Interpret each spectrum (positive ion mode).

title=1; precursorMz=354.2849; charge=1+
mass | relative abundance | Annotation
103.0754 | 1000 | C5H11O2+
59.0496 | 151 | C3H7O+
87.0441 | 102 | C4H7O2+
104.0787 | 65 | 
90.9767 | 50 | 
82.9449 | 46 | 
Result: C17H40NO6+; most likely C17H36O6 as [M+NH4]+. No structure assigned. Likely class: Organooxygen compounds. Elutes at 357 s.
Ranked candidates for C17H36O6 [M+NH4]+: CCCCOCCOCCOCOCCOCCOCCCC 42%; something else 58%

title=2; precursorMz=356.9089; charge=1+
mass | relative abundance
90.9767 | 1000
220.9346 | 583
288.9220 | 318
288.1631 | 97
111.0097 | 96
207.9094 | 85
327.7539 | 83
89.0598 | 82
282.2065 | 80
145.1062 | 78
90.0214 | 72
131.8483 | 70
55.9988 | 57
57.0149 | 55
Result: Not annotated. Elutes at 359 s.

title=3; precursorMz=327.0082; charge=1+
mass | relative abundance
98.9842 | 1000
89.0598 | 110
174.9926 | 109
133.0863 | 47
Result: Composition C9H19Cl3O4P+; not identified further. Likely class: Organic phosphoric acids and derivatives. Elutes at 361 s.
Ranked candidates for C9H18Cl3O4P [M+H]+: Tris(1-chloro-2-propyl)phosphate, CC(CCl)OP(=O)(OC(C)CCl)OC(C)CCl 28%; bis(1-chloropropan-2-yl) 2-chloropropyl phosphate, CC(Cl)COP(=O)(OC(C)CCl)OC(C)CCl 5%; Tris(2-chloropropyl) phosphate, CC(Cl)COP(=O)(OCC(C)Cl)OCC(C)Cl 4%; something else 63%

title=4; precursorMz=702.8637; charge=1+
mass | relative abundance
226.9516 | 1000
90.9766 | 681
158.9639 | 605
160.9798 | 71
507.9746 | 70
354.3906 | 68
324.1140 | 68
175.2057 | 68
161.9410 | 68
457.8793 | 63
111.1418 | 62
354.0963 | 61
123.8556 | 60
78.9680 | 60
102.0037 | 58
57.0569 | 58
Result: No annotation. Elutes at 371 s.

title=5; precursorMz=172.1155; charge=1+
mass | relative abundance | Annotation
57.0703 | 1000 | C4H9+ (loss of C5H9NS)
100.1121 | 385 | C6H14N+ (loss of C3H4S)
59.9907 | 358 | CH2NS+ (loss of C8H16)
116.0530 | 273 | C5H10NS+ (loss of C4H8)
128.1436 | 79 | C8H18N+ (loss of CS)
58.0737 | 53 | 
Result: Composition C9H18NS+; not identified further. Possibly formed in the source. Elutes at 376 s.

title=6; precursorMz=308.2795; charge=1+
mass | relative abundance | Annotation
151.0966 | 1000 | C6H15O4+ (loss of C10H23N)
89.0597 | 796 | 
90.9766 | 175 | 
85.1012 | 167 | C6H13+
57.0703 | 152 | C4H9+
71.0857 | 151 | C5H11+
133.0862 | 145 | 
152.1001 | 54 | 
90.0632 | 47 | 
107.0703 | 46 | C4H11O3+
142.0690 | 35 | 
268.2993 | 31 | 
Result: C16H38NO4+; most likely C16H34O4 as [M+NH4]+. No structure assigned. Elutes at 382 s.
Ranked candidates for C16H34O4 [M+NH4]+: 2-[2-(2-decoxyethoxy)ethoxy]ethanol, CCCCCCCCCCOCCOCCOCCO 49%; 2-[2-[2-(8-methylnonoxy)ethoxy]ethoxy]ethanol, CC(C)CCCCCCCOCCOCCOCCO 14%; 2-[2-[2-(3-methylnonoxy)ethoxy]ethoxy]ethanol, CCCCCCC(C)CCOCCOCCOCCO 6%; 2-[2-[2-(7-methylnonoxy)ethoxy]ethoxy]ethanol, CCC(C)CCCCCCOCCOCCOCCO 4%; something else 27%

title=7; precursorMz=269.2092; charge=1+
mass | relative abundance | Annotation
269.2088 | 1000 | C14H30NaO3+ (precursor)
69.0701 | 114 | C5H9+
83.0856 | 90 | C6H11+ (loss of C8H19NaO3)
135.0030 | 89 | 
95.0854 | 72 | C7H11+ (loss of C7H19NaO3)
57.0703 | 65 | C4H9+
91.8898 | 58 | 
104.0610 | 50 | 
111.1170 | 50 | C8H15+ (loss of C6H15NaO3)
124.1662 | 47 | 
223.0711 | 46 | 
62.9223 | 45 | 
56.0627 | 44 | 
Result: C14H30NaO3+; most likely C14H30O3 as [M+Na]+. No structure assigned. Likely class: Organooxygen compounds. This ion alone may not settle the call. Elutes at 383 s.

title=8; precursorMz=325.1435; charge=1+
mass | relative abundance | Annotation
179.0857 | 1000 | C14H11+ (loss of C6H10O4)
207.1170 | 363 | C16H15+ (loss of C4H6O4)
98.9842 | 216 | 
180.0890 | 159 | 
205.0651 | 153 | C15H9O+ (loss of C5H12O3)
165.0700 | 82 | C13H9+ (loss of C7H12O4)
251.1067 | 66 | C17H15O2+ (loss of C3H6O2)
208.1202 | 60 | 
206.0686 | 36 | 
178.0779 | 33 | 
174.9922 | 31 | 
Result: Composition C20H21O4+; not identified further. Elutes at 385 s.

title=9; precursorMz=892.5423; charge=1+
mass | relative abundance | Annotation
105.0700 | 1000 | C8H9+
89.0597 | 887 | 
133.0862 | 439 | 
225.1277 | 261 | C16H17O+
147.0805 | 161 | C10H11O+
121.0651 | 140 | C8H9O+
177.1124 | 118 | 
87.0441 | 112 | C4H7O2+
131.0858 | 71 | C10H11+
386.0183 | 67 | 
671.3570 | 64 | 
134.0896 | 62 | 
756.4328 | 61 | 
318.0165 | 60 | 
430.7965 | 59 | 
798.9523 | 58 | 
106.0732 | 57 | 
204.7968 | 55 | 
294.0101 | 54 | C8H8NO11+
104.0112 | 53 | 
384.3450 | 53 | 
129.8798 | 52 | 
Result: C48H78NO14+; most likely C48H74O14 as [M+NH4]+. No structure assigned. Likely class: Benzene and substituted derivatives. Elutes at 390 s.
Ranked candidates for C48H74O14 [M+NH4]+: CC(c1ccccc1)c1ccc(OCCOCCOCCOCCOCCOCCOCCOCCOCCOCCOCCOCCOCCO)c(C(C)c2ccccc2)c1 30%; something else 70%

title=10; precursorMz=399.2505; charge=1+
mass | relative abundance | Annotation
57.0703 | 1000 | C4H9+ (*CCCC)
199.0734 | 966 | C6H16O5P+
55.0547 | 470 | C4H7+
101.0961 | 416 | C6H13O+ (*CCOCCCC)
83.0856 | 402 | C6H11+
299.1617 | 349 | C12H28O6P+ (*OP(=O)(OCCOCCCC)OCCOCCCC)
98.9842 | 213 | H4O4P+
143.0106 | 203 | C2H8O5P+
128.9537 | 101 | 
59.0496 | 87 | C3H7O+
124.9999 | 84 | C2H6O4P+
200.0766 | 68 | 
300.1653 | 59 | 
58.0737 | 46 | 
271.1540 | 44 | 
399.2509 | 39 | C18H40O7P+ (precursor)
89.0597 | 38 | 
121.0648 | 32 | 
225.0887 | 31 | 
Result: [M+H]+ of C18H39O7P: Tri(butoxyethyl)phosphate, CCCCOCCOP(=O)(OCCOCCCC)OCCOCCCC. Likely class: Organic phosphoric acids and derivatives. Elutes at 392 s.
Ranked candidates for C18H39O7P [M+H]+: Tri(butoxyethyl)phosphate, CCCCOCCOP(=O)(OCCOCCCC)OCCOCCCC 96%; something else 4%

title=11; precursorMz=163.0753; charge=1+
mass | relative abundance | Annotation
105.0336 | 1000 | C7H5O+ (loss of C3H6O)
163.0753 | 263 | C10H11O2+ (precursor)
148.0871 | 101 | 
83.0604 | 94 | 
107.0604 | 86 | 
124.0871 | 83 | 
100.0243 | 70 | 
113.9638 | 69 | 
122.0713 | 68 | 
106.0369 | 62 | 
91.8889 | 47 | 
59.0608 | 42 | 
Result: Composition C10H11O2+; not identified further. Possibly formed in the source. Elutes at 394 s.

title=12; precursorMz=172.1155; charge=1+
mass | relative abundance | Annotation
57.0703 | 1000 | C4H9+ (loss of C5H9NS)
59.9906 | 333 | CH2NS+ (loss of C8H16)
116.0529 | 276 | C5H10NS+ (loss of C4H8)
100.1120 | 180 | C6H14N+ (loss of C3H4S)
58.0737 | 50 | 
128.1435 | 42 | C8H18N+ (loss of CS)
Result: C9H18NS+; most likely C9H17NS as [M+H]+. No structure assigned. Likely class: Isothiocyanates. Elutes at 400 s.
Ranked candidates for C9H17NS [M+H]+: 2-isothiocyanato-2,4,4-trimethylpentane, CC(C)(C)CC(C)(C)N=C=S 11%; CC(C)CCCCCN=C=S (in silico) 5%; 1-isothiocyanato-2,4,4-trimethylpentane, CC(CN=C=S)CC(C)(C)C 5%; something else 79%

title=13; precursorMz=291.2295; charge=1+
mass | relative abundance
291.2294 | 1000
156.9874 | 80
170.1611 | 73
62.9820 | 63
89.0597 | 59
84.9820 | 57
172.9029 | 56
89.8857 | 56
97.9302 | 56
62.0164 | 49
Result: Not annotated. Elutes at 403 s.

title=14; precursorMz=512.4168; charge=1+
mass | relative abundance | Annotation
89.0597 | 1000 | C4H9O2+
133.0862 | 766 | C6H13O3+
327.2012 | 404 | C14H31O8+ (loss of C12H27N)
177.1123 | 150 | C8H17O4+
328.2050 | 67 | 
134.0896 | 60 | 
239.1489 | 41 | C10H23O6+
90.0631 | 41 | 
283.1751 | 36 | 
90.9767 | 31 | 
Result: C26H58NO8+; most likely C26H54O8 as [M+NH4]+. No structure assigned. Likely class: Organooxygen compounds. Elutes at 415 s.
Ranked candidates for C26H54O8 [M+NH4]+: Dodecylheptaglycol, CCCCCCCCCCCCOCCOCCOCCOCCOCCOCCOCCO 30%; CCCCCCCCCCC(C)OCCOCCOCCOCCOCCOCCOCCO (in silico) 5%; something else 65%

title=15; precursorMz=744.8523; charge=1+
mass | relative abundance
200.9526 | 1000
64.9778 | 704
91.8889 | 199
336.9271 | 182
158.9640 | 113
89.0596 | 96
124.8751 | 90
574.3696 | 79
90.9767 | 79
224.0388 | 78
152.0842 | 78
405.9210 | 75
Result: No confident match or formula. Elutes at 417 s.

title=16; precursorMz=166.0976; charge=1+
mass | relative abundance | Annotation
124.0871 | 1000 | C6H10N3+ (loss of C2H2O)
166.0975 | 514 | C8H12N3O+ (precursor)
125.0824 | 274 | 
84.9598 | 157 | 
125.0712 | 149 | C6H9N2O+ (loss of C2H3N)
148.0871 | 141 | C8H10N3+ (loss of H2O)
107.0604 | 137 | C6H7N2+ (loss of C2H5NO)
83.0604 | 118 | C4H7N2+ (loss of C4H5NO)
59.0608 | 92 | C2H7N2+ (loss of C6H5NO)
125.0900 | 76 | 
150.1025 | 51 | 
123.0794 | 43 | 
109.0761 | 43 | C6H9N2+ (loss of C2H3NO)
87.0440 | 41 | 
149.0903 | 39 | 
123.0916 | 36 | 
Result: C8H12N3O+; most likely C8H11N3O as [M+H]+. No structure assigned. Elutes at 418 s.
Ranked candidates for C8H11N3O [M+H]+: N-(2,5-dimethylpyrimidin-4-yl)acetamide, CC(=O)Nc1nc(C)ncc1C (in silico) 9%; CC(=O)Nc1cnc(C)nc1C (in silico) 4%; CC(=O)Nc1nc(C)cnc1C (in silico) 4%; something else 83%

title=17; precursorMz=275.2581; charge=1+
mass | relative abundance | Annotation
59.0496 | 1000 | C3H7O+
57.0704 | 888 | C4H9+
71.0858 | 845 | C5H11+
85.1013 | 697 | C6H13+ (loss of C10H22O3)
89.0598 | 210 | 
107.0703 | 122 | C4H11O3+ (loss of C12H24)
157.0496 | 95 | 
117.0906 | 52 | C6H13O2+ (loss of C10H22O)
256.2634 | 49 | 
117.1489 | 47 | 
149.9822 | 47 | 
122.9742 | 46 | 
57.0341 | 44 | C3H5O+
69.0701 | 43 | C5H9+
55.9628 | 42 | 
126.8744 | 42 | 
Result: C16H35O3+; most likely C16H34O3 as [M+H]+. No structure assigned. Elutes at 425 s.
Ranked candidates for C16H34O3 [M+H]+: 1-(1-decoxypropan-2-yloxy)propan-2-ol, CCCCCCCCCCOCC(C)OCC(C)O 11%; CC(C)CCCC(C)CCOCC(C)OCC(C)O (in silico) 8%; something else 81%

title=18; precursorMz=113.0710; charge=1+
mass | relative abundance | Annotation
83.0605 | 1000 | C4H7N2+ (loss of CH2O)
70.0654 | 308 | C4H8N+ (loss of HNCO)
95.0604 | 237 | C5H7N2+ (loss of H2O)
96.0808 | 231 | 
113.0711 | 215 | C5H9N2O+ (precursor)
54.0343 | 138 | C3H4N+ (loss of C2H5NO)
72.0810 | 99 | 
71.0606 | 87 | C3H7N2+ (loss of C2H2O)
89.0020 | 81 | 
97.0761 | 81 | 
71.0293 | 71 | 
56.0500 | 62 | C3H6N+ (loss of C2H3NO)
85.0761 | 61 | C4H9N2+ (loss of CO)
68.0498 | 57 | C4H6N+ (loss of CH3NO)
90.0008 | 52 | 
84.0638 | 47 | 
58.0656 | 45 | C3H8N+ (loss of C2HNO)
98.0073 | 42 | 
73.0763 | 39 | 
60.0448 | 35 | 
69.0450 | 31 | 
Result: C5H9N2O+; most likely C5H8N2O as [M+H]+. No structure assigned. Elutes at 426 s.

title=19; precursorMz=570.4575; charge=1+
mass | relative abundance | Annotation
89.0597 | 1000 | C4H9O2+
133.0862 | 656 | C6H13O3+
371.2275 | 169 | C16H35O9+ (loss of C13H29N)
177.1123 | 146 | C8H17O4+
134.0895 | 55 | 
87.0441 | 45 | C4H7O2+
372.2311 | 44 | 
90.0631 | 32 | 
Result: C29H64NO9+; most likely C29H60O9 as [M+NH4]+. No structure assigned. Likely class: Organooxygen compounds. Elutes at 429 s.
Ranked candidates for C29H60O9 [M+NH4]+: CCCCCCCCCCCC(C)OCCOCCOCCOCCOCCOCCOCCOCCO 26%; CCCCCCCCCCCCCOCCOCCOCCOCCOCCOCCOCCOCCO 14%; CCCCCCCCCCC(CC)OCCOCCOCCOCCOCCOCCOCCOCCO (in silico) 4%; CCCCCCC(CCCCCC)OCCOCCOCCOCCOCCOCCOCCOCCO (in silico) 3%; something else 53%

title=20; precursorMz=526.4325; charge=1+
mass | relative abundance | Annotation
89.0597 | 1000 | 
133.0861 | 649 | 
327.2011 | 267 | C14H31O8+ (loss of C13H29N)
177.1122 | 143 | 
90.0631 | 41 | 
134.0895 | 38 | 
328.2046 | 38 | 
Result: C27H60NO8+; most likely C27H56O8 as [M+NH4]+. No structure assigned. Likely class: Organooxygen compounds. Elutes at 431 s.
Ranked candidates for C27H56O8 [M+NH4]+: CCCCCCCCCCCCCOCCOCCOCCOCCOCCOCCOCCO 19%; CCCCCCCCCCCC(C)OCCOCCOCCOCCOCCOCCOCCO (in silico) 10%; something else 71%

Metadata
Mass spectrometer: Q Exactive
Study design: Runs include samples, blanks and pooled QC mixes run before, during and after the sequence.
Data set: Laboratory UC Berkeley Metabolomics
